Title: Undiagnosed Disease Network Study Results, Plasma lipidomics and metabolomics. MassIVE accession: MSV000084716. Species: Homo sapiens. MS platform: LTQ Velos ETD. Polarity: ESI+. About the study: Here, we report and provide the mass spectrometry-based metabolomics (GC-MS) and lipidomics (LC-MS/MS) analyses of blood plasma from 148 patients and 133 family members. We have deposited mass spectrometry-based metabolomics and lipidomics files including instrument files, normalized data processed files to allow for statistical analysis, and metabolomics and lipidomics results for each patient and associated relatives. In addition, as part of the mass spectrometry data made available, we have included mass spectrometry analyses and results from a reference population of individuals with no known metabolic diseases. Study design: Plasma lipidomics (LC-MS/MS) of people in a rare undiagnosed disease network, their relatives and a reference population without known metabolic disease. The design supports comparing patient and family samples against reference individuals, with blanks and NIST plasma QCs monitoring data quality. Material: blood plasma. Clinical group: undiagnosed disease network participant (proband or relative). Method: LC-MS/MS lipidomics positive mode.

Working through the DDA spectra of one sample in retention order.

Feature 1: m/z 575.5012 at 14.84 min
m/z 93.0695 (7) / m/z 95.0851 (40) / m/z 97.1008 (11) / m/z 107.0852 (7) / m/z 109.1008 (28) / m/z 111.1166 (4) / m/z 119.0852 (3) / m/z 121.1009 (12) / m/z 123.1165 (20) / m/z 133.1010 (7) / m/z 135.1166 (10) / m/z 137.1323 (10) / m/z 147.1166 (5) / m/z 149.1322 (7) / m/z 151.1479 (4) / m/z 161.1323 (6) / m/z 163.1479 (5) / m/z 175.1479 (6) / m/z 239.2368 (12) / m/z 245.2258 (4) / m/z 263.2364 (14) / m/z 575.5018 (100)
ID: The ion is C37H67O4+. Class: Glycerolipids. (p = 0.99).
Peaks:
  575.5018: C37H67O4+ precursor
  263.2364: C18H31O+
  245.2258: C18H29+
  239.2368: C16H31O+
  175.1479: C13H19+
  163.1479: C12H19+
  161.1323: C12H17+
  151.1479: C11H19+
  149.1322: C11H17+
  147.1166: C11H15+
  137.1323: C10H17+
  135.1166: C10H15+
  133.1010: C10H13+
  123.1165: C9H15+
  121.1009: C9H13+
  119.0852: C9H11+
  111.1166: C8H15+
  109.1008: C8H13+
  107.0852: C8H11+
  97.1008: C7H13+
  95.0851: C7H11+
  93.0695: C7H9+

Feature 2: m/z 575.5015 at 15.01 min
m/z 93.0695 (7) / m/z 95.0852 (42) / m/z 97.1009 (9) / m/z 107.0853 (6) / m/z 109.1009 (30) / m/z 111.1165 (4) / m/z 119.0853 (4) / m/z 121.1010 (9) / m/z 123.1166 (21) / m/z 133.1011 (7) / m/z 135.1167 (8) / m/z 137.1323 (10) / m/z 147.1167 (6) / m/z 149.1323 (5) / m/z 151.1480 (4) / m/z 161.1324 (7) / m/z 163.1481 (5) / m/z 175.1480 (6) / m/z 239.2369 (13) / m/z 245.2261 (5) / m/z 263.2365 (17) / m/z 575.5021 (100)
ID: The ion is C37H67O4+. Class: Glycerolipids. (p = 0.99).
Peaks:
  575.5021: C37H67O4+ precursor
  263.2365: C18H31O+
  245.2261: C18H29+
  239.2369: C16H31O+
  175.1480: C13H19+
  163.1481: C12H19+
  161.1324: C12H17+
  151.1480: C11H19+
  149.1323: C11H17+
  147.1167: C11H15+
  137.1323: C10H17+
  135.1167: C10H15+
  133.1011: C10H13+
  123.1166: C9H15+
  121.1010: C9H13+
  119.0853: C9H11+
  111.1165: C8H15+
  109.1009: C8H13+
  107.0853: C8H11+
  97.1009: C7H13+
  95.0852: C7H11+
  93.0695: C7H9+

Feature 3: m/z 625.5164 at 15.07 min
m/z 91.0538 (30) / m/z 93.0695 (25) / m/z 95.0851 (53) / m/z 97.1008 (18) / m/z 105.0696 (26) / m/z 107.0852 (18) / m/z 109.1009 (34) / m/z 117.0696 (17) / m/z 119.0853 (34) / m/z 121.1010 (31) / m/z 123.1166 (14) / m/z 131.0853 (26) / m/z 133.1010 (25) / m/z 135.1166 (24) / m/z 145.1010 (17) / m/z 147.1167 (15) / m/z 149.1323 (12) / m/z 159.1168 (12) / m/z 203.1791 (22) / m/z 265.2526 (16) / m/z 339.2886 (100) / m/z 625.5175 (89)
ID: Ion C41H69O4+, likely [M+H-H2O]+ of C41H70O5; structure open. Class: Glycerolipids. (p = 0.98).
Peaks:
  625.5175: C41H69O4+ precursor
  339.2886: C21H39O3+
  265.2526: C18H33O+
  203.1791: C15H23+
  159.1168: C12H15+
  149.1323: C11H17+
  147.1167: C11H15+
  145.1010: C11H13+
  135.1166: C10H15+
  133.1010: C10H13+
  131.0853: C10H11+
  123.1166: C9H15+
  121.1010: C9H13+
  119.0853: C9H11+
  117.0696: C9H9+
  109.1009: C8H13+
  107.0852: C8H11+
  105.0696: C8H9+
  97.1008: C7H13+
  95.0851: C7H11+
  93.0695: C7H9+
  91.0538: C7H7+

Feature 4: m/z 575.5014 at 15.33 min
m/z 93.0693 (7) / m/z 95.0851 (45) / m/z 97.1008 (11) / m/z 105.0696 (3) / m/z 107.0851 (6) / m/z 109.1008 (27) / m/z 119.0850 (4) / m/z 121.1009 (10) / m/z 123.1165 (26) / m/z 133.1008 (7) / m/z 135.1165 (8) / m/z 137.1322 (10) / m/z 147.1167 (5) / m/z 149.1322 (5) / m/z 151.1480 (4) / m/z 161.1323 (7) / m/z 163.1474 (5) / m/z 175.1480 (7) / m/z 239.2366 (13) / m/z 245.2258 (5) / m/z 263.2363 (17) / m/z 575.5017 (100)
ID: The ion is C37H67O4+. Class: Glycerolipids. (p = 0.99).
Peaks:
  575.5017: C37H67O4+ precursor
  263.2363: C18H31O+
  245.2258: C18H29+
  239.2366: C16H31O+
  175.1480: C13H19+
  163.1474: C12H19+
  161.1323: C12H17+
  151.1480: C11H19+
  149.1322: C11H17+
  147.1167: C11H15+
  137.1322: C10H17+
  135.1165: C10H15+
  133.1008: C10H13+
  123.1165: C9H15+
  121.1009: C9H13+
  119.0850: C9H11+
  109.1008: C8H13+
  107.0851: C8H11+
  105.0696: C8H9+
  97.1008: C7H13+
  95.0851: C7H11+
  93.0693: C7H9+

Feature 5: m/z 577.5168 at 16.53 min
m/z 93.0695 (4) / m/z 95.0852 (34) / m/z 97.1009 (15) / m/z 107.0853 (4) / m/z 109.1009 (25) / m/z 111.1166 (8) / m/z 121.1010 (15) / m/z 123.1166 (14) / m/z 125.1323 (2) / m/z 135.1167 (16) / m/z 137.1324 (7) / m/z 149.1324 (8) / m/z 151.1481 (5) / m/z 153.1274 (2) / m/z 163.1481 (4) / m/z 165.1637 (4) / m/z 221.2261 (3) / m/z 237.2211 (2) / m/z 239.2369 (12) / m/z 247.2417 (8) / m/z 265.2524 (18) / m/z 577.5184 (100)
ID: The ion is C37H69O4+. Class: Glycerolipids. (p = 1.00).
Peaks:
  577.5184: C37H69O4+ precursor
  265.2524: C18H33O+
  247.2417: C18H31+
  239.2369: C16H31O+
  237.2211: C16H29O+
  221.2261: C16H29+
  165.1637: C12H21+
  163.1481: C12H19+
  153.1274: C10H17O+
  151.1481: C11H19+
  149.1324: C11H17+
  137.1324: C10H17+
  135.1167: C10H15+
  125.1323: C9H17+
  123.1166: C9H15+
  121.1010: C9H13+
  111.1166: C8H15+
  109.1009: C8H13+
  107.0853: C8H11+
  97.1009: C7H13+
  95.0852: C7H11+
  93.0695: C7H9+

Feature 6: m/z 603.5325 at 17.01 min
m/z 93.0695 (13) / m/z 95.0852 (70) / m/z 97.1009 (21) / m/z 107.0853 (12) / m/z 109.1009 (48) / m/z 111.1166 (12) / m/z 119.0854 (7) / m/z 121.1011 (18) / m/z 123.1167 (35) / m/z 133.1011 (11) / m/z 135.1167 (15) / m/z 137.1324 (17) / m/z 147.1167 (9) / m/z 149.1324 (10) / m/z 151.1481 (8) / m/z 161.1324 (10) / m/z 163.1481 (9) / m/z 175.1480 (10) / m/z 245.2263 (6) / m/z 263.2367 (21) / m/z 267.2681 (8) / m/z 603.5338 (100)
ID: Ion C39H71O4+, likely [M+H-H2O]+ of C39H72O5; structure open. Class: Glycerolipids. (p = 0.92).
Peaks:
  603.5338: C39H71O4+ precursor
  267.2681: C18H35O+
  263.2367: C18H31O+
  245.2263: C18H29+
  175.1480: C13H19+
  163.1481: C12H19+
  161.1324: C12H17+
  151.1481: C11H19+
  149.1324: C11H17+
  147.1167: C11H15+
  137.1324: C10H17+
  135.1167: C10H15+
  133.1011: C10H13+
  123.1167: C9H15+
  121.1011: C9H13+
  119.0854: C9H11+
  111.1166: C8H15+
  109.1009: C8H13+
  107.0853: C8H11+
  97.1009: C7H13+
  95.0852: C7H11+
  93.0695: C7H9+

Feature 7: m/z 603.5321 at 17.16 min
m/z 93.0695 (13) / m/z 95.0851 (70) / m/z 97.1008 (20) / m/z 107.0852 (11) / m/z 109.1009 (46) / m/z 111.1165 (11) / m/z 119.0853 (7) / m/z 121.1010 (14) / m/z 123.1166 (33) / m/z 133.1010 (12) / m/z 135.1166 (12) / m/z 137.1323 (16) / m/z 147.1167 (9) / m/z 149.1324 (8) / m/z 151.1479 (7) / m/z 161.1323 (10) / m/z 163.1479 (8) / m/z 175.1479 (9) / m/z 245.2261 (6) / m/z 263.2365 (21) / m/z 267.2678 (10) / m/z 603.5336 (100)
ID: Ion C39H71O4+, likely [M+H-H2O]+ of C39H72O5; structure open. Class: Glycerolipids. (p = 0.92).
Peaks:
  603.5336: C39H71O4+ precursor
  267.2678: C18H35O+
  263.2365: C18H31O+
  245.2261: C18H29+
  175.1479: C13H19+
  163.1479: C12H19+
  161.1323: C12H17+
  151.1479: C11H19+
  149.1324: C11H17+
  147.1167: C11H15+
  137.1323: C10H17+
  135.1166: C10H15+
  133.1010: C10H13+
  123.1166: C9H15+
  121.1010: C9H13+
  119.0853: C9H11+
  111.1165: C8H15+
  109.1009: C8H13+
  107.0852: C8H11+
  97.1008: C7H13+
  95.0851: C7H11+
  93.0695: C7H9+

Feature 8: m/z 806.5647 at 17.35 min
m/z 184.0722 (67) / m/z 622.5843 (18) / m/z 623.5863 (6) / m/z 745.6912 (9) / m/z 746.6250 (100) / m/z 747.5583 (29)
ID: PC 38:6, C46H80NO8P, [M+H]+; phosphatidylcholine by its class-specific fragments.
Peaks:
  747.5583: C44H78NO6P+•
  184.0722: C5H15NO4P+

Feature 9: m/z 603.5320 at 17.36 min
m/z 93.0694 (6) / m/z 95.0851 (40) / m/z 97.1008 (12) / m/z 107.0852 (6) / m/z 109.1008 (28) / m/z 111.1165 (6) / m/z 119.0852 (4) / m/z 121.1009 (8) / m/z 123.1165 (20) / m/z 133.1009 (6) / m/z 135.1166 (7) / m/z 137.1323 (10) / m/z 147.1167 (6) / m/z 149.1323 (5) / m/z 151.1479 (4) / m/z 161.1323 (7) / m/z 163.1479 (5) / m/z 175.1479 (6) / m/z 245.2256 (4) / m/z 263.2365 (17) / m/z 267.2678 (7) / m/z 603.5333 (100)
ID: Ion C39H71O4+, likely [M+H-H2O]+ of C39H72O5; structure open. Class: Glycerolipids. (p = 0.92).
Peaks:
  603.5333: C39H71O4+ precursor
  267.2678: C18H35O+
  263.2365: C18H31O+
  245.2256: C18H29+
  175.1479: C13H19+
  163.1479: C12H19+
  161.1323: C12H17+
  151.1479: C11H19+
  149.1323: C11H17+
  147.1167: C11H15+
  137.1323: C10H17+
  135.1166: C10H15+
  133.1009: C10H13+
  123.1165: C9H15+
  121.1009: C9H13+
  119.0852: C9H11+
  111.1165: C8H15+
  109.1008: C8H13+
  107.0852: C8H11+
  97.1008: C7H13+
  95.0851: C7H11+
  93.0694: C7H9+

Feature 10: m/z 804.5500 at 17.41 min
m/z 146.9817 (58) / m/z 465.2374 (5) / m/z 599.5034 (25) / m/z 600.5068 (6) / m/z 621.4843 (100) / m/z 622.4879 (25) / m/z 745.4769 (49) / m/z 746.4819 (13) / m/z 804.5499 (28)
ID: Ion C44H80NNaO8P+, likely [M+Na]+ of C44H80NO8P; structure open. Class: Glycerophospholipids. (p = 0.92).
Peaks:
  804.5499: C44H80NNaO8P+ precursor
  745.4769: C41H71NaO8P+ (C3H9N lost)
  599.5034: C39H67O4+
  146.9817: C2H5NaO4P+

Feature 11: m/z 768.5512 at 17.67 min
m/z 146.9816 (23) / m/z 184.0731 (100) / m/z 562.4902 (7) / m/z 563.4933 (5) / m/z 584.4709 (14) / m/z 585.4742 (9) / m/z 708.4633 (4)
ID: Ion formula probably C43H79NO8P+.
Peaks:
  184.0731: C5H15NO4P+

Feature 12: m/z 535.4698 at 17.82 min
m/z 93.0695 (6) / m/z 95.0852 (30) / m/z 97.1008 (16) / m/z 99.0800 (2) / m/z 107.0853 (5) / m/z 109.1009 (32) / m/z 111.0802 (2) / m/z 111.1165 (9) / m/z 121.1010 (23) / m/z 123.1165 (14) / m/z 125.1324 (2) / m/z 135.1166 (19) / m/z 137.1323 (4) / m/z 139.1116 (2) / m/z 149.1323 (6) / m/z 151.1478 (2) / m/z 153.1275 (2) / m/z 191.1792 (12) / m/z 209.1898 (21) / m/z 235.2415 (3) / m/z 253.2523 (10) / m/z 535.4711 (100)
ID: The ion is C34H63O4+. (p = 0.95).
Peaks:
  535.4711: C34H63O4+ precursor
  253.2523: C17H33O+
  235.2415: C17H31+
  209.1898: C14H25O+
  191.1792: C14H23+
  153.1275: C10H17O+
  151.1478: C11H19+
  149.1323: C11H17+
  139.1116: C9H15O+
  137.1323: C10H17+
  135.1166: C10H15+
  125.1324: C9H17+
  123.1165: C9H15+
  121.1010: C9H13+
  111.1165: C8H15+
  111.0802: C7H11O+
  109.1009: C8H13+
  107.0853: C8H11+
  99.0800: C6H11O+
  97.1008: C7H13+
  95.0852: C7H11+
  93.0695: C7H9+

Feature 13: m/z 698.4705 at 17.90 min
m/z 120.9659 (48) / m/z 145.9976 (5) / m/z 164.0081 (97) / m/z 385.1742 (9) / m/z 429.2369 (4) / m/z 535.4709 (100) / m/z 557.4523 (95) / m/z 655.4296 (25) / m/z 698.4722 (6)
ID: Ion C36H70NNaO8P+, likely [M+Na]+ of C36H70NO8P; structure open. Class: Glycerophospholipids. (p = 0.99).
Peaks:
  698.4722: C36H70NNaO8P+ precursor
  655.4296: C34H65NaO8P+ (C2H5N lost)
  557.4523: C34H62NaO4+
  429.2369: C20H39NaO6P+
  385.1742: C17H31NaO6P+
  164.0081: C2H8NNaO4P+
  145.9976: C2H6NNaO3P+

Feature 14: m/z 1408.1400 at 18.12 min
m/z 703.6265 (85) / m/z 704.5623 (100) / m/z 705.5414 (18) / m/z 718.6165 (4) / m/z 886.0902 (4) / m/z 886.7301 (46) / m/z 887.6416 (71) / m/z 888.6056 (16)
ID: No confident match or formula.

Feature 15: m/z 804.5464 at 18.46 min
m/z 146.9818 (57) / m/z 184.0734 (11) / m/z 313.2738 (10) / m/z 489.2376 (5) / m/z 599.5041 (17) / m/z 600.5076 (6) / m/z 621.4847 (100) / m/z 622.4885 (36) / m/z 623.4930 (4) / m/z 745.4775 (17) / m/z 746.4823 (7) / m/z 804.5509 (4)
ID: Ion C44H80NNaO8P+, likely [M+Na]+ of C44H80NO8P; structure open. Class: Glycerophospholipids. (p = 0.93).
Peaks:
  804.5509: C44H80NNaO8P+ precursor
  745.4775: C41H71NaO8P+ (C3H9N lost)
  599.5041: C39H67O4+
  489.2376: C25H39NaO6P+
  313.2738: C19H37O3+
  146.9818: C2H5NaO4P+

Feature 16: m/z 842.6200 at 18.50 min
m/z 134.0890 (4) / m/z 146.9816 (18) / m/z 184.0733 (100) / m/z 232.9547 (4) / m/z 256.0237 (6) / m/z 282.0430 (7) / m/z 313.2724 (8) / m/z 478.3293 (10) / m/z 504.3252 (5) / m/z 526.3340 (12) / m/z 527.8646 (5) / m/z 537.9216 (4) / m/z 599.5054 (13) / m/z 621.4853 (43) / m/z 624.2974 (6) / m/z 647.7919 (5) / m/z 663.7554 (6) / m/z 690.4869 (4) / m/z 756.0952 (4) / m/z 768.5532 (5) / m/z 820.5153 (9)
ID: Unassigned.

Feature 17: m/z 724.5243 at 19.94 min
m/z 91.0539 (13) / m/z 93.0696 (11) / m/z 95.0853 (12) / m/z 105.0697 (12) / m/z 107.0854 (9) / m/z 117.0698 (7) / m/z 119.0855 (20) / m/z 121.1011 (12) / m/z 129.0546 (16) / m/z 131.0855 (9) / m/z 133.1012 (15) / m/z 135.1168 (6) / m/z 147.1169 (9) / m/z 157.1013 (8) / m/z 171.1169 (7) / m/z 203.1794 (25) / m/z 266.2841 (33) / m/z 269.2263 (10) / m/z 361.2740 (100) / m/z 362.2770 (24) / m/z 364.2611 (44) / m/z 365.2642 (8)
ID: The ion is C41H75NO7P+. Class: Glycerophospholipids. (p = 1.00).
Peaks:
  361.2740: C23H37O3+
  269.2263: C20H29+
  266.2841: C18H36N+
  203.1794: C15H23+
  171.1169: C13H15+
  157.1013: C12H13+
  147.1169: C11H15+
  135.1168: C10H15+
  133.1012: C10H13+
  131.0855: C10H11+
  129.0546: C6H9O3+
  121.1011: C9H13+
  119.0855: C9H11+
  117.0698: C9H9+
  107.0854: C8H11+
  105.0697: C8H9+
  95.0853: C7H11+
  93.0696: C7H9+
  91.0539: C7H7+

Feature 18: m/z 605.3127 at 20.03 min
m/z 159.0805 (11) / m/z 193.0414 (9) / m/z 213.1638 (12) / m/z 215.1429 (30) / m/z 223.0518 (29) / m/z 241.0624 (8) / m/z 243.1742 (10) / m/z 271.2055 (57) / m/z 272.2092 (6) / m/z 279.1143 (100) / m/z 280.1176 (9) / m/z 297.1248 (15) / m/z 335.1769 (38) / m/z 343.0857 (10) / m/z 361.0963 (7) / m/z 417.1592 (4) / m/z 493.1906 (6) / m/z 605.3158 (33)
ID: Level 3: C33H50O6P2 | [M+H]+ | Bis (2,4-di-tert-butylphenyl) pentaerythritol diphosphite or isomer | CC(C)(C)c1ccc(OP2OCC3(CO2)COP(Oc2ccc(C(C)(C)C)cc2C(C)(C)C)OC3)c(C(C)(C)C)c1.
Peaks:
  605.3158: C33H51O6P2+ precursor
  335.1769: C19H28O3P+
  279.1143: C15H20O3P+
  271.2055: C19H27O+
  243.1742: C17H23O+
  223.0518: C11H12O3P+
  215.1429: C15H19O+
  213.1638: C16H21+
  159.0805: C11H11O+

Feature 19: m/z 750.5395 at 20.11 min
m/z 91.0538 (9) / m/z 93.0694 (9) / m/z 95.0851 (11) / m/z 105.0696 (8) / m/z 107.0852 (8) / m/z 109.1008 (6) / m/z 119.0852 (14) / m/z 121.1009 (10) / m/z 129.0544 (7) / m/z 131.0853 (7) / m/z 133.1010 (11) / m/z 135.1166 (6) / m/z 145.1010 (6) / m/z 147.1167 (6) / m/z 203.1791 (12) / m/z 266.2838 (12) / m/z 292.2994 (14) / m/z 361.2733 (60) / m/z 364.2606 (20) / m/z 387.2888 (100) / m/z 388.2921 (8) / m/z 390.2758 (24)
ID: The ion is C43H77NO7P+. Class: Glycerophospholipids. (p = 1.00).
Peaks:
  390.2758: C20H41NO4P+
  387.2888: C25H39O3+
  364.2606: C18H39NO4P+
  361.2733: C23H37O3+
  292.2994: C20H38N+
  266.2838: C18H36N+
  203.1791: C15H23+
  147.1167: C11H15+
  145.1010: C11H13+
  135.1166: C10H15+
  133.1010: C10H13+
  131.0853: C10H11+
  129.0544: C6H9O3+
  121.1009: C9H13+
  119.0852: C9H11+
  109.1008: C8H13+
  107.0852: C8H11+
  105.0696: C8H9+
  95.0851: C7H11+
  93.0694: C7H9+
  91.0538: C7H7+

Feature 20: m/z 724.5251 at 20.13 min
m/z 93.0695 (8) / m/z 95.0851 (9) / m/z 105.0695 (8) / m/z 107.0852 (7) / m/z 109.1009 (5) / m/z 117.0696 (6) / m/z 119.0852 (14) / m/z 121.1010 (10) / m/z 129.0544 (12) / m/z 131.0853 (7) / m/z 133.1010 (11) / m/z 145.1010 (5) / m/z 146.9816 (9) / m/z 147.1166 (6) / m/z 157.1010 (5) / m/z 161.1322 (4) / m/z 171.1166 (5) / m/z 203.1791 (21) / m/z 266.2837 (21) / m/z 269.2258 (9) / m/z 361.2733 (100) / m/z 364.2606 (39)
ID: The ion is C41H75NO7P+. Class: Glycerophospholipids. (p = 1.00).
Peaks:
  364.2606: C18H39NO4P+
  361.2733: C23H37O3+
  269.2258: C20H29+
  266.2837: C18H36N+
  203.1791: C15H23+
  171.1166: C13H15+
  161.1322: C12H17+
  157.1010: C12H13+
  147.1166: C11H15+
  145.1010: C11H13+
  133.1010: C10H13+
  131.0853: C10H11+
  129.0544: C6H9O3+
  121.1010: C9H13+
  119.0852: C9H11+
  117.0696: C9H9+
  109.1009: C8H13+
  107.0852: C8H11+
  105.0695: C8H9+
  95.0851: C7H11+
  93.0695: C7H9+

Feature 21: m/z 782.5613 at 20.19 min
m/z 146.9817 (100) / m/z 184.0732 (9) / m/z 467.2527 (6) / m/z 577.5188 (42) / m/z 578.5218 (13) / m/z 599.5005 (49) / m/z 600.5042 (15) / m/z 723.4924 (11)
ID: [M+Na]+ of PC 34:1, C42H82NO8P. (p = 0.95).
Peaks:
  723.4924: C39H73NaO8P+ (C3H9N lost)
  467.2527: C23H41NaO6P+
  146.9817: C2H5NaO4P+

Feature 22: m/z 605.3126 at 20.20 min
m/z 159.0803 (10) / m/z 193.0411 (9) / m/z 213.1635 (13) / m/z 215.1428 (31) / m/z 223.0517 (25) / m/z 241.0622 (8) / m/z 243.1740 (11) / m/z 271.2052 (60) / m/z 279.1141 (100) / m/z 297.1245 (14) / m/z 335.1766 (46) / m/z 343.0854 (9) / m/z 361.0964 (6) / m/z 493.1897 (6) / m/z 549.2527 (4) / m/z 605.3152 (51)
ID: [M+H]+ of Bis (2,4-di-tert-butylphenyl) pentaerythritol diphosphite (C33H50O6P2); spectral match. CC(C)(C)c1ccc(OP2OCC3(CO2)COP(Oc2ccc(C(C)(C)C)cc2C(C)(C)C)OC3)c(C(C)(C)C)c1.
Peaks:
  605.3152: C33H51O6P2+ precursor
  335.1766: C19H28O3P+
  279.1141: C15H20O3P+
  271.2052: C19H27O+
  243.1740: C17H23O+
  223.0517: C11H12O3P+
  215.1428: C15H19O+
  213.1635: C16H21+
  159.0803: C11H11O+

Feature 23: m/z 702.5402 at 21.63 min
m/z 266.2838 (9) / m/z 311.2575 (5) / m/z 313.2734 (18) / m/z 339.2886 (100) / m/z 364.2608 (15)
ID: Ion C39H77NO7P+, likely [M+H]+ of C39H76NO7P; structure open. Class: Glycerophospholipids. (p = 0.99).
Peaks:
  364.2608: C18H39NO4P+
  339.2886: C21H39O3+
  313.2734: C19H37O3+
  311.2575: C19H35O3+
  266.2838: C18H36N+

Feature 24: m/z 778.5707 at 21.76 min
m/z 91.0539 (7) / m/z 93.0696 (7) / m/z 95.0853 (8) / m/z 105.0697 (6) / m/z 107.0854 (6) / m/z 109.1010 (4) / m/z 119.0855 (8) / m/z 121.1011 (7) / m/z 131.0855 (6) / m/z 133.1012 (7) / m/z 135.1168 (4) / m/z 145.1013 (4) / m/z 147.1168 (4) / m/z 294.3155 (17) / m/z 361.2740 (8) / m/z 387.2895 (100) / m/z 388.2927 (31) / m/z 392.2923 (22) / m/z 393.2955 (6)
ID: The ion is C45H81NO7P+. Class: Glycerophospholipids. (p = 1.00).
Peaks:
  387.2895: C25H39O3+
  361.2740: C23H37O3+
  294.3155: C20H40N+
  147.1168: C11H15+
  145.1013: C11H13+
  135.1168: C10H15+
  133.1012: C10H13+
  131.0855: C10H11+
  121.1011: C9H13+
  119.0855: C9H11+
  109.1010: C8H13+
  107.0854: C8H11+
  105.0697: C8H9+
  95.0853: C7H11+
  93.0696: C7H9+
  91.0539: C7H7+

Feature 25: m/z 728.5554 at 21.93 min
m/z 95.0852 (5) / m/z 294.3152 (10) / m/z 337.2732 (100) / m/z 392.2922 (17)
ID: The ion is C41H79NO7P+. Class: Glycerophospholipids. (p = 1.00).
Peaks:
  392.2922: C20H43NO4P+
  337.2732: C21H37O3+
  294.3152: C20H40N+
  95.0852: C7H11+
